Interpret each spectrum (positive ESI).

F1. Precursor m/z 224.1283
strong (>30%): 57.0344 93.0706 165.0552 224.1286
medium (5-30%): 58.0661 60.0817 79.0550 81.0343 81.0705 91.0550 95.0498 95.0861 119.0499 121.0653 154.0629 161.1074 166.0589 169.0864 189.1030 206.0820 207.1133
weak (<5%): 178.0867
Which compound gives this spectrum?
The ion is C12H18NO3+. Confidence 1.00. Eluted at 16.2 min.
Candidates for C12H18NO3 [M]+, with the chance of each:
- 0.10 tyrosine betaine, C[N+](C)(C)C(Cc1ccc(O)cc1)C(=O)O
- 0.05 C[N+](C)(C)CC(OC(=O)O)c1ccccc1 (in silico)
- 0.85 other
Peak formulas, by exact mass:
- 224.1286 C12H18NO3+ precursor
- 178.0867 C10H12NO2+ loss of C2H6O
- 169.0864 C9H13O3+ loss of C3H5N
- 165.0552 C9H9O3+ loss of C3H9N
- 154.0629 C8H10O3+•
- 121.0653 C8H9O+ loss of C4H9NO2
- 119.0499 C8H7O+ loss of C4H11NO2
- 95.0861 C7H11+ loss of C5H7NO3
- 95.0498 C6H7O+ loss of C6H11NO2
- 93.0706 C7H9+ loss of C5H9NO3
- 91.0550 C7H7+ loss of C5H11NO3
- 81.0705 C6H9+ loss of C6H9NO3
- 81.0343 C5H5O+ loss of C7H13NO2
- 79.0550 C6H7+ loss of C6H11NO3
- 60.0817 C3H10N+ loss of C9H8O3
- 58.0661 C3H8N+ loss of C9H10O3
- 57.0344 C3H5O+ loss of C9H13NO2

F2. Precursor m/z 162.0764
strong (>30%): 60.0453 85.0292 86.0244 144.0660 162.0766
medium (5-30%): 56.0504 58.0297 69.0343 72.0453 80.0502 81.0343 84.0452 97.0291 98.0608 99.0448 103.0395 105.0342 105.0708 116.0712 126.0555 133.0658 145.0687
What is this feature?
The ion is C6H12NO4+. Confidence 1.00. Eluted at 16.1 min.
Candidates, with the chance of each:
- 0.11 2-amino-3,4,5,6-tetrahydroxyhexanal, NC(C=O)C(O)C(O)C(O)CO as [M+H-H2O]+
- 0.05 Glucosamine, NC1C(O)OC(CO)C(O)C1O as [M+H-H2O]+
- 0.03 3-amino-2,3-dideoxy-scyllo-inosose, NC1CC(=O)C(O)C(O)C1O as [M+H]+
- 0.81 other
Peak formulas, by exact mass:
- 162.0766 C6H12NO4+ precursor
- 144.0660 C6H10NO3+ loss of H2O
- 126.0555 C6H8NO2+ loss of 2 H2O
- 116.0712 C5H10NO2+ loss of CH2O2
- 103.0395 C4H7O3+ loss of C2H5NO
- 99.0448 C5H7O2+ loss of CH5NO2
- 98.0608 C5H8NO+ loss of CH2O2 + H2O
- 97.0291 C5H5O2+ loss of CH7NO2
- 86.0244 C3H4NO2+ loss of C3H8O2
- 85.0292 C4H5O2+ loss of C2H7NO2
- 84.0452 C4H6NO+ loss of C2H6O3
- 81.0343 C5H5O+ loss of CH7NO3
- 80.0502 C5H6N+ loss of CH6O4
- 72.0453 C3H6NO+ loss of C3H6O3
- 69.0343 C4H5O+ loss of C2H7NO3
- 60.0453 C2H6NO+ loss of C4H6O3
- 58.0297 C2H4NO+ loss of C4H8O3
- 56.0504 C3H6N+ loss of C3H6O4

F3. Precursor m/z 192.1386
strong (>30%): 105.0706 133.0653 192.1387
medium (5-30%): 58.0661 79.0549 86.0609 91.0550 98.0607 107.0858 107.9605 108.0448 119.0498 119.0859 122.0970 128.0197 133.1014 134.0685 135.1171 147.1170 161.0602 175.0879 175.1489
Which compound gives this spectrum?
The ion is C12H18NO+. Confidence 0.99. Eluted at 15.5 min.
Peak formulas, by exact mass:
- 192.1387 C12H18NO+ precursor
- 147.1170 C11H15+ loss of CH3NO
- 135.1171 C10H15+ loss of C2H3NO
- 133.1014 C10H13+ loss of C2H5NO
- 133.0653 C9H9O+ loss of C3H9N
- 122.0970 C8H12N+ loss of C4H6O
- 119.0859 C9H11+ loss of C3H7NO
- 119.0498 C8H7O+ loss of C4H11N
- 108.0448 C6H6NO+ loss of C6H12
- 107.0858 C8H11+ loss of C4H7NO
- 105.0706 C8H9+ loss of C4H9NO
- 98.0607 C5H8NO+ loss of C7H10
- 91.0550 C7H7+ loss of C5H11NO
- 86.0609 C4H8NO+ loss of C8H10
- 79.0549 C6H7+ loss of C6H11NO
- 58.0661 C3H8N+ loss of C9H10O

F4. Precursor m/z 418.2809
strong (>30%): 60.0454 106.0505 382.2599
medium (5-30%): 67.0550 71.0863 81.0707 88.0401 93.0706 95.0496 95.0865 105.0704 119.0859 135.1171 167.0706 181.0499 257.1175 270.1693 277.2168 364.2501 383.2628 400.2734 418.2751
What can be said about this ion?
Likely formula C21H39NO7 ([M+H]+, ion C21H40NO7+). Class: Carboxylic acids and derivatives. Confidence 0.97. Eluted at 15.9 min.
Peak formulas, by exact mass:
- 382.2599 C21H36NO5+ loss of 2 H2O
- 364.2501 C21H34NO4+ loss of 3 H2O
- 277.2168 C18H29O2+ loss of C3H11NO5
- 181.0499 C9H9O4+
- 167.0706 C9H11O3+
- 135.1171 C10H15+
- 119.0859 C9H11+
- 106.0505 C3H8NO3+
- 105.0704 C8H9+
- 95.0865 C7H11+
- 95.0496 C6H7O+
- 93.0706 C7H9+
- 88.0401 C3H6NO2+
- 81.0707 C6H9+
- 71.0863 C5H11+
- 67.0550 C5H7+
- 60.0454 C2H6NO+

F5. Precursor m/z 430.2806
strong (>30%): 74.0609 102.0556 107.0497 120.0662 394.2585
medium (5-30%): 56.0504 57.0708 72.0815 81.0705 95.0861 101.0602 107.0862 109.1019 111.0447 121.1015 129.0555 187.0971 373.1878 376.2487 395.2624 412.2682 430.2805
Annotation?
Likely formula C22H39NO7 ([M+H]+, ion C22H40NO7+). Confidence 0.83. Eluted at 15.7 min.
Peak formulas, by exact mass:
- 430.2805 C22H40NO7+ precursor
- 187.0971 C9H15O4+
- 129.0555 C6H9O3+
- 121.1015 C9H13+
- 120.0662 C4H10NO3+
- 111.0447 C6H7O2+
- 109.1019 C8H13+
- 107.0862 C8H11+
- 107.0497 C7H7O+
- 102.0556 C4H8NO2+
- 101.0602 C5H9O2+
- 95.0861 C7H11+
- 81.0705 C6H9+
- 74.0609 C3H8NO+
- 72.0815 C4H10N+
- 57.0708 C4H9+
- 56.0504 C3H6N+

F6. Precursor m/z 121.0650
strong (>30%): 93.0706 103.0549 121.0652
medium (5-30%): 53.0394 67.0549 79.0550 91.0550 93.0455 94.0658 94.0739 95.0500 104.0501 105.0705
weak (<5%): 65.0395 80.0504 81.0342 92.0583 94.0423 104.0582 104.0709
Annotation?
The ion is C8H9O+. Confidence 1.00. Eluted at 15.6 min.
Peak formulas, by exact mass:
- 121.0652 C8H9O+ precursor
- 103.0549 C8H7+ loss of H2O
- 95.0500 C6H7O+ loss of C2H2
- 93.0706 C7H9+ loss of CO
- 91.0550 C7H7+ loss of CH2O
- 81.0342 C5H5O+ loss of C3H4
- 79.0550 C6H7+ loss of C2H2O
- 67.0549 C5H7+ loss of C3H2O
- 53.0394 C4H5+ loss of C4H4O

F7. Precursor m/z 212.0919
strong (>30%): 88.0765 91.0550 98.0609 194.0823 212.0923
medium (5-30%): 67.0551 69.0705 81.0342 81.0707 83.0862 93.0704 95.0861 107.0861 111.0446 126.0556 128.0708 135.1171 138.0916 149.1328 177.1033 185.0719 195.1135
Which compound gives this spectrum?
The ion is C10H14NO4+. Confidence 0.99. Eluted at 16.4 min.
Peak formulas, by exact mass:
- 212.0923 C10H14NO4+ precursor
- 194.0823 C10H12NO3+ loss of H2O
- 138.0916 C8H12NO+ loss of C2H2O3
- 128.0708 C6H10NO2+ loss of C4H4O2
- 126.0556 C6H8NO2+ loss of C4H6O2
- 111.0446 C6H7O2+ loss of C4H7NO2
- 107.0861 C8H11+ loss of C2H3NO4
- 98.0609 C5H8NO+ loss of C5H6O3
- 95.0861 C7H11+ loss of C3H3NO4
- 93.0704 C7H9+ loss of C3H5NO4
- 91.0550 C7H7+ loss of C3H7NO4
- 88.0765 C4H10NO+ loss of C6H4O3
- 83.0862 C6H11+ loss of C4H3NO4
- 81.0707 C6H9+ loss of C4H5NO4
- 81.0342 C5H5O+ loss of C5H9NO3
- 69.0705 C5H9+ loss of C5H5NO4
- 67.0551 C5H7+ loss of C5H7NO4

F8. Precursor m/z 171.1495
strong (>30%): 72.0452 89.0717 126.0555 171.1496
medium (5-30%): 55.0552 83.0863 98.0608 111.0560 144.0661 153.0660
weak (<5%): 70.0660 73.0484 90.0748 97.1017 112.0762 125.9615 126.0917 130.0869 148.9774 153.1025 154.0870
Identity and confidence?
Likely formula C9H18N2O ([M+H]+, ion C9H19N2O+). Confidence 0.95. Eluted at 16.1 min.
Candidates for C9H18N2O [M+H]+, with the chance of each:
- 0.20 3-Cyclohexyl-1,1-dimethylurea, CN(C)C(=O)NC1CCCCC1
- 0.80 other
Peak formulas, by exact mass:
- 171.1496 C9H19N2O+ precursor
- 98.0608 C5H8NO+ loss of C4H11N
- 89.0717 C3H9N2O+ loss of C6H10
- 83.0863 C6H11+ loss of C3H8N2O
- 72.0452 C3H6NO+ loss of C6H13N
- 70.0660 C4H8N+ loss of C5H11NO
- 55.0552 C4H7+ loss of C5H12N2O

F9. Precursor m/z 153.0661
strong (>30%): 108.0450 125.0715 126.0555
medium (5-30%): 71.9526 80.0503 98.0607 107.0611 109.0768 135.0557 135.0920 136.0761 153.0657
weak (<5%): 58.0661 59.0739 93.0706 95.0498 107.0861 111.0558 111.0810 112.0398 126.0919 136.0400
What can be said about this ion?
Likely formula C7H8N2O2 ([M+H]+, ion C7H9N2O2+). Confidence 0.83. Eluted at 15.6 min.
Peak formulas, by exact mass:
- 153.0657 C7H9N2O2+ precursor
- 135.0557 C7H7N2O+ loss of H2O
- 126.0555 C6H8NO2+ loss of HCN
- 125.0715 C6H9N2O+ loss of CO
- 109.0768 C6H9N2+ loss of CO2
- 108.0450 C6H6NO+ loss of CH3NO
- 107.0611 C6H7N2+ loss of CH2O2
- 98.0607 C5H8NO+ loss of C2HNO
- 80.0503 C5H6N+ loss of C2H3NO2

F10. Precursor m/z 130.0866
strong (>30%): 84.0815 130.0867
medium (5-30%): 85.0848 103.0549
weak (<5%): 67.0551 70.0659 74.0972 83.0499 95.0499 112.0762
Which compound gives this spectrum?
Likely formula C6H11NO2 ([M+H]+, ion C6H12NO2+). Confidence 0.91. Eluted at 15.7 min.
Peak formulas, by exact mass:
- 130.0867 C6H12NO2+ precursor
- 95.0499 C6H7O+ loss of H2O + NH3
- 84.0815 C5H10N+ loss of CH2O2
- 74.0972 C4H12N+ loss of C2O2
- 70.0659 C4H8N+ loss of C2H4O2
- 67.0551 C5H7+ loss of CH5NO2

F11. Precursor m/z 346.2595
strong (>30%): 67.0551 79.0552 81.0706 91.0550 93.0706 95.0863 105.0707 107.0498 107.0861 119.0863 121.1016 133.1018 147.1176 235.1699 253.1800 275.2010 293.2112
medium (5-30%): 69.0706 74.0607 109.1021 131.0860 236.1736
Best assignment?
The ion is C18H36NO5+. Confidence 1.00. Eluted at 15.5 min.
Peak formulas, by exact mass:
- 235.1699 C15H23O2+ loss of C3H13NO3
- 147.1176 C11H15+ loss of C7H21NO5
- 133.1018 C10H13+
- 131.0860 C10H11+
- 121.1016 C9H13+
- 119.0863 C9H11+
- 109.1021 C8H13+
- 107.0861 C8H11+
- 107.0498 C7H7O+
- 105.0707 C8H9+
- 95.0863 C7H11+
- 93.0706 C7H9+
- 91.0550 C7H7+
- 81.0706 C6H9+
- 79.0552 C6H7+
- 69.0706 C5H9+
- 67.0551 C5H7+

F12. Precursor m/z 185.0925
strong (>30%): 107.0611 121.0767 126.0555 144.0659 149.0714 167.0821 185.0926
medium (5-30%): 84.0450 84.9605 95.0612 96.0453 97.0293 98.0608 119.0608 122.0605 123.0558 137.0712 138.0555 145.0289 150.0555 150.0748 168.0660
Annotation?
The ion is C8H13N2O3+. Confidence 0.99. Eluted at 15.9 min.
Peak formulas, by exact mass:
- 185.0926 C8H13N2O3+ precursor
- 168.0660 C8H10NO3+ loss of NH3
- 167.0821 C8H11N2O2+ loss of H2O
- 150.0555 C8H8NO2+ loss of H2O + NH3
- 149.0714 C8H9N2O+ loss of 2 H2O
- 144.0659 C6H10NO3+ loss of C2H3N
- 138.0555 C7H8NO2+ loss of CH5NO
- 137.0712 C7H9N2O+ loss of CH4O2
- 126.0555 C6H8NO2+ loss of C2H5NO
- 123.0558 C6H7N2O+ loss of C2H6O2
- 122.0605 C7H8NO+ loss of CH5NO2
- 121.0767 C7H9N2+ loss of CH2O2 + H2O
- 119.0608 C7H7N2+ loss of CH6O3
- 107.0611 C6H7N2+ loss of C2H6O3
- 98.0608 C5H8NO+ loss of C3H5NO2
- 97.0293 C5H5O2+ loss of C3H8N2O
- 96.0453 C5H6NO+ loss of C3H7NO2
- 95.0612 C5H7N2+ loss of C3H6O3
- 84.0450 C4H6NO+ loss of C4H7NO2

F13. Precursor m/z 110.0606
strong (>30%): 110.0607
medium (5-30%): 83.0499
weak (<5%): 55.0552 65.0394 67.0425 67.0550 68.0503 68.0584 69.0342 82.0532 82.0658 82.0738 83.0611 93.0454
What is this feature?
The ion is C6H8NO+. Confidence 0.95. Eluted at 16.1 min.
Peak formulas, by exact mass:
- 110.0607 C6H8NO+ precursor
- 83.0499 C5H7O+ loss of HCN
- 82.0658 C5H8N+ loss of CO
- 69.0342 C4H5O+ loss of C2H3N
- 68.0503 C4H6N+ loss of C2H2O
- 67.0550 C5H7+ loss of HNCO
- 65.0394 C5H5+ loss of CH3NO
- 55.0552 C4H7+ loss of C2HNO

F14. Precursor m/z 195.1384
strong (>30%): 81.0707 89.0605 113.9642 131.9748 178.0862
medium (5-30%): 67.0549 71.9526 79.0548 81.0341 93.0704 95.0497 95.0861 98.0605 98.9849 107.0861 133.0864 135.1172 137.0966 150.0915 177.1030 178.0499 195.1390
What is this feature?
The ion is C12H19O2+. Possibly formed in the source. Confidence 1.00. Eluted at 15.8 min.
Peak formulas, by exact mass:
- 195.1390 C12H19O2+ precursor
- 137.0966 C9H13O+ loss of C3H6O
- 135.1172 C10H15+ loss of C2H4O2
- 107.0861 C8H11+ loss of C4H8O2
- 95.0861 C7H11+ loss of C5H8O2
- 95.0497 C6H7O+ loss of C6H12O
- 93.0704 C7H9+ loss of C5H10O2
- 81.0707 C6H9+ loss of C6H10O2
- 81.0341 C5H5O+ loss of C7H14O
- 79.0548 C6H7+ loss of C6H12O2
- 67.0549 C5H7+ loss of C7H12O2

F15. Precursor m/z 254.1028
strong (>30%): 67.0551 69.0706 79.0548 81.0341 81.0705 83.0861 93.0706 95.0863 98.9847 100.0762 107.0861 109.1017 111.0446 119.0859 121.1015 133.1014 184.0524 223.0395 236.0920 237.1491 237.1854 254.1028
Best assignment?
Best ion formula, uncertain: C12H16NO5+. Confidence 0.89. Eluted at 15.8 min.
Peak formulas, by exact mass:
- 254.1028 C12H16NO5+ precursor
- 236.0920 C12H14NO4+ loss of H2O
- 184.0524 C12H8O2+•
- 133.1014 C10H13+ loss of C2H3NO5
- 121.1015 C9H13+ loss of C3H3NO5
- 119.0859 C9H11+ loss of C3H5NO5
- 111.0446 C6H7O2+ loss of C6H9NO3
- 109.1017 C8H13+ loss of C4H3NO5
- 107.0861 C8H11+ loss of C4H5NO5
- 100.0762 C5H10NO+ loss of C7H6O4
- 95.0863 C7H11+ loss of C5H5NO5
- 93.0706 C7H9+ loss of C5H7NO5
- 83.0861 C6H11+ loss of C6H5NO5
- 81.0705 C6H9+ loss of C6H7NO5
- 81.0341 C5H5O+ loss of C7H11NO4
- 79.0548 C6H7+ loss of C6H9NO5
- 69.0706 C5H9+ loss of C7H7NO5
- 67.0551 C5H7+ loss of C7H9NO5

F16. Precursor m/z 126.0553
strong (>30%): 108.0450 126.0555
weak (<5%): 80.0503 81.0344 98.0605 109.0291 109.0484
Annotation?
The ion is C6H8NO2+. Possibly formed in the source. Confidence 1.00. Eluted at 15.5 min.
Peak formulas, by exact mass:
- 126.0555 C6H8NO2+ precursor
- 108.0450 C6H6NO+ loss of H2O
- 81.0344 C5H5O+ loss of CH3NO
- 80.0503 C5H6N+ loss of CH2O2

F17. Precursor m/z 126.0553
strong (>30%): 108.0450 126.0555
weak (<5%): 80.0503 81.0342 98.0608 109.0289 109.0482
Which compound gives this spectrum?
The ion is C6H8NO2+. Confidence 1.00. Eluted at 16.2 min.
Peak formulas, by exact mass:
- 126.0555 C6H8NO2+ precursor
- 108.0450 C6H6NO+ loss of H2O
- 81.0342 C5H5O+ loss of CH3NO
- 80.0503 C5H6N+ loss of CH2O2

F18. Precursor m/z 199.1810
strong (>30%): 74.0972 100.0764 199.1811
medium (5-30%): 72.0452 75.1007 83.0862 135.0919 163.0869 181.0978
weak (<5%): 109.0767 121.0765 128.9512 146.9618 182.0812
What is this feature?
Likely formula C11H22N2O ([M+H]+, ion C11H23N2O+). Class: Organic carbonic acids and derivatives. Confidence 0.98. Eluted at 16.3 min.
Candidates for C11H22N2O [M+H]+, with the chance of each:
- 0.17 3-cyclohexyl-1,1-diethylurea, CCN(CC)C(=O)NC1CCCCC1
- 0.05 3-(cyclopentylmethyl)-1,1-diethylurea, CCN(CC)C(=O)NCC1CCCC1
- 0.78 other
Peak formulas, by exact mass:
- 199.1811 C11H23N2O+ precursor
- 100.0764 C5H10NO+ loss of C6H13N
- 83.0862 C6H11+ loss of C5H12N2O
- 74.0972 C4H12N+ loss of C7H11NO
- 72.0452 C3H6NO+ loss of C8H17N

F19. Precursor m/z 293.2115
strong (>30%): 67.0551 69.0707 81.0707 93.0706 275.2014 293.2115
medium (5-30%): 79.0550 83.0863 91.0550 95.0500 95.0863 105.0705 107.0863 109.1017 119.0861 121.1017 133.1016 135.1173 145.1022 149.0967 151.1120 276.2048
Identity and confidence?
The ion is C18H29O3+. Class: Fatty Acyls. Possibly formed in the source. Confidence 1.00. Eluted at 15.8 min.
Peak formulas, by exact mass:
- 293.2115 C18H29O3+ precursor
- 275.2014 C18H27O2+ loss of H2O
- 151.1120 C10H15O+ loss of C8H14O2
- 149.0967 C10H13O+ loss of C8H16O2
- 145.1022 C11H13+ loss of C7H16O3
- 135.1173 C10H15+ loss of C8H14O3
- 133.1016 C10H13+ loss of C8H16O3
- 121.1017 C9H13+ loss of C9H16O3
- 119.0861 C9H11+ loss of C9H18O3
- 109.1017 C8H13+ loss of C10H16O3
- 107.0863 C8H11+ loss of C10H18O3
- 105.0705 C8H9+ loss of C10H20O3
- 95.0863 C7H11+ loss of C11H18O3
- 95.0500 C6H7O+ loss of C12H22O2
- 93.0706 C7H9+
- 91.0550 C7H7+
- 83.0863 C6H11+
- 81.0707 C6H9+
- 79.0550 C6H7+
- 69.0707 C5H9+
- 67.0551 C5H7+

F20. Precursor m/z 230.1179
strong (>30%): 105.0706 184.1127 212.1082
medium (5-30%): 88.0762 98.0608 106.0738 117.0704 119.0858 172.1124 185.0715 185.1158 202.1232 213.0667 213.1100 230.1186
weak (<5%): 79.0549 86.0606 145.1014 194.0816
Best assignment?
Likely formula C14H15NO2 ([M+H]+, ion C14H16NO2+). Confidence 0.88. Eluted at 15.6 min.
Candidates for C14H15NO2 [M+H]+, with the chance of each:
- 0.16 Ganodine, O=Cc1ccc(CO)n1CCc1ccccc1
- 0.04 O=C(CO)c1cccn1CCc1ccccc1 (in silico)
- 0.80 other
Peak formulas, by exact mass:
- 230.1186 C14H16NO2+ precursor
- 212.1082 C14H14NO+ loss of H2O
- 202.1232 C13H16NO+ loss of CO
- 184.1127 C13H14N+ loss of CH2O2
- 172.1124 C12H14N+ loss of C2H2O2
- 145.1014 C11H13+ loss of C3H3NO2
- 119.0858 C9H11+ loss of C5H5NO2
- 117.0704 C9H9+ loss of C5H7NO2
- 105.0706 C8H9+ loss of C6H7NO2
- 98.0608 C5H8NO+ loss of C9H8O
- 88.0762 C4H10NO+ loss of C10H6O
- 86.0606 C4H8NO+ loss of C10H8O
- 79.0549 C6H7+ loss of C8H9NO2

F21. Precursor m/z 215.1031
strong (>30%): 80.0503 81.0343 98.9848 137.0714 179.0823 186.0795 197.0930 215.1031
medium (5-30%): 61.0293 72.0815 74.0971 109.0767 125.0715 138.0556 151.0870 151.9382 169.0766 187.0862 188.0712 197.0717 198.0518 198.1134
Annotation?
Likely formula C9H14N2O4 ([M+H]+, ion C9H15N2O4+). Class: Diazines. Confidence 0.98. Eluted at 16.4 min.
Candidates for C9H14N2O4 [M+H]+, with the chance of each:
- 0.07 1-(5-methylpyrazin-2-yl)butane-1,2,3,4-tetrol, Cc1cnc(C(O)C(O)C(O)CO)cn1
- 0.07 1-(6-methylpyrazin-2-yl)butane-1,2,3,4-tetrol, Cc1cncc(C(O)C(O)C(O)CO)n1
- 0.86 other
Peak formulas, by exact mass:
- 215.1031 C9H15N2O4+ precursor
- 197.0930 C9H13N2O3+ loss of H2O
- 179.0823 C9H11N2O2+ loss of 2 H2O
- 151.0870 C8H11N2O+ loss of CH2O2 + H2O
- 138.0556 C7H8NO2+ loss of C2H7NO2
- 137.0714 C7H9N2O+ loss of C2H6O3
- 125.0715 C6H9N2O+ loss of C3H6O3
- 109.0767 C6H9N2+ loss of C3H6O4
- 81.0343 C5H5O+ loss of C4H10N2O3
- 80.0503 C5H6N+ loss of C4H9NO4
- 74.0971 C4H12N+ loss of C5H3NO4
- 72.0815 C4H10N+ loss of C5H5NO4
- 61.0293 C2H5O2+ loss of C7H10N2O2

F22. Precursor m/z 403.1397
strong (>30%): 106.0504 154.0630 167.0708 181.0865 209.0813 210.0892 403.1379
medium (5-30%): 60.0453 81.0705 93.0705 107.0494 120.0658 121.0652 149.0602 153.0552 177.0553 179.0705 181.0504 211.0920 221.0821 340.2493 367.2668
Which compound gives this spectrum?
Likely formula C21H22O8 ([M+H]+, ion C21H23O8+). Class: Organooxygen compounds. Confidence 0.94. Eluted at 15.6 min.
Peak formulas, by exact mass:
- 403.1379 C21H23O8+ precursor
- 221.0821 C12H13O4+ loss of C9H10O4
- 210.0892 C11H14O4+•
- 209.0813 C11H13O4+ loss of C10H10O4
- 181.0865 C10H13O3+
- 181.0504 C9H9O4+
- 179.0705 C10H11O3+
- 177.0553 C10H9O3+
- 167.0708 C9H11O3+
- 154.0630 C8H10O3+•
- 153.0552 C8H9O3+
- 149.0602 C9H9O2+
- 121.0652 C8H9O+
- 107.0494 C7H7O+
- 93.0705 C7H9+
- 81.0705 C6H9+

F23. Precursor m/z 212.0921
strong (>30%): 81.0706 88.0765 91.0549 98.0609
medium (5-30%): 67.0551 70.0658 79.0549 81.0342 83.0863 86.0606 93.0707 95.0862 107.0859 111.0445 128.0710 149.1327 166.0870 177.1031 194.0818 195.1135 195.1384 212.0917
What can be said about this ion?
The ion is C10H14NO4+. Confidence 0.99. Eluted at 15.5 min.
Peak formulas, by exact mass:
- 212.0917 C10H14NO4+ precursor
- 194.0818 C10H12NO3+ loss of H2O
- 166.0870 C9H12NO2+ loss of CH2O2
- 128.0710 C6H10NO2+ loss of C4H4O2
- 111.0445 C6H7O2+ loss of C4H7NO2
- 107.0859 C8H11+ loss of C2H3NO4
- 98.0609 C5H8NO+ loss of C5H6O3
- 95.0862 C7H11+ loss of C3H3NO4
- 93.0707 C7H9+ loss of C3H5NO4
- 91.0549 C7H7+ loss of C3H7NO4
- 88.0765 C4H10NO+ loss of C6H4O3
- 86.0606 C4H8NO+ loss of C6H6O3
- 83.0863 C6H11+ loss of C4H3NO4
- 81.0706 C6H9+ loss of C4H5NO4
- 81.0342 C5H5O+ loss of C5H9NO3
- 79.0549 C6H7+ loss of C4H7NO4
- 70.0658 C4H8N+ loss of C6H6O4
- 67.0551 C5H7+ loss of C5H7NO4

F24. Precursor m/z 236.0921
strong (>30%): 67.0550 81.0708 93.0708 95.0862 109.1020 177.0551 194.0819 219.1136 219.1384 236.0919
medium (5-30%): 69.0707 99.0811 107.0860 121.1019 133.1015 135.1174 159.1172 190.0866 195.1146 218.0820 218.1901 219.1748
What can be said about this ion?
The ion is C12H14NO4+. Confidence 0.97. Eluted at 16.0 min.
Peak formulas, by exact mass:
- 236.0919 C12H14NO4+ precursor
- 218.0820 C12H12NO3+ loss of H2O
- 194.0819 C10H12NO3+ loss of C2H2O
- 190.0866 C11H12NO2+ loss of CH2O2
- 177.0551 C10H9O3+ loss of C2H5NO
- 133.1015 C10H13+ loss of C2HNO4
- 121.1019 C9H13+ loss of C3HNO4
- 107.0860 C8H11+ loss of C4H3NO4
- 99.0811 C6H11O+ loss of C6H3NO3
- 95.0862 C7H11+ loss of C5H3NO4
- 93.0708 C7H9+ loss of C5H5NO4
- 81.0708 C6H9+ loss of C6H5NO4
- 69.0707 C5H9+ loss of C7H5NO4
- 67.0550 C5H7+ loss of C7H7NO4

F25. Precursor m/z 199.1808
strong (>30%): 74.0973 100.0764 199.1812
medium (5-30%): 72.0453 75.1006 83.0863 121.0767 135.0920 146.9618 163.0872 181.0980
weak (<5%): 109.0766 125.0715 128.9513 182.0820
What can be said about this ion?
Likely formula C11H22N2O ([M+H]+, ion C11H23N2O+). Class: Organic carbonic acids and derivatives. Confidence 0.98. Eluted at 15.6 min.
Candidates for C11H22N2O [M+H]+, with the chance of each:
- 0.17 3-cyclohexyl-1,1-diethylurea, CCN(CC)C(=O)NC1CCCCC1
- 0.05 3-(cyclopentylmethyl)-1,1-diethylurea, CCN(CC)C(=O)NCC1CCCC1
- 0.78 other
Peak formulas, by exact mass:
- 199.1812 C11H23N2O+ precursor
- 100.0764 C5H10NO+ loss of C6H13N
- 83.0863 C6H11+ loss of C5H12N2O
- 74.0973 C4H12N+ loss of C7H11NO
- 72.0453 C3H6NO+ loss of C8H17N

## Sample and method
Source: Cyrtopodium glutiniferum
MS platform: Q Exactive Plus
Preparation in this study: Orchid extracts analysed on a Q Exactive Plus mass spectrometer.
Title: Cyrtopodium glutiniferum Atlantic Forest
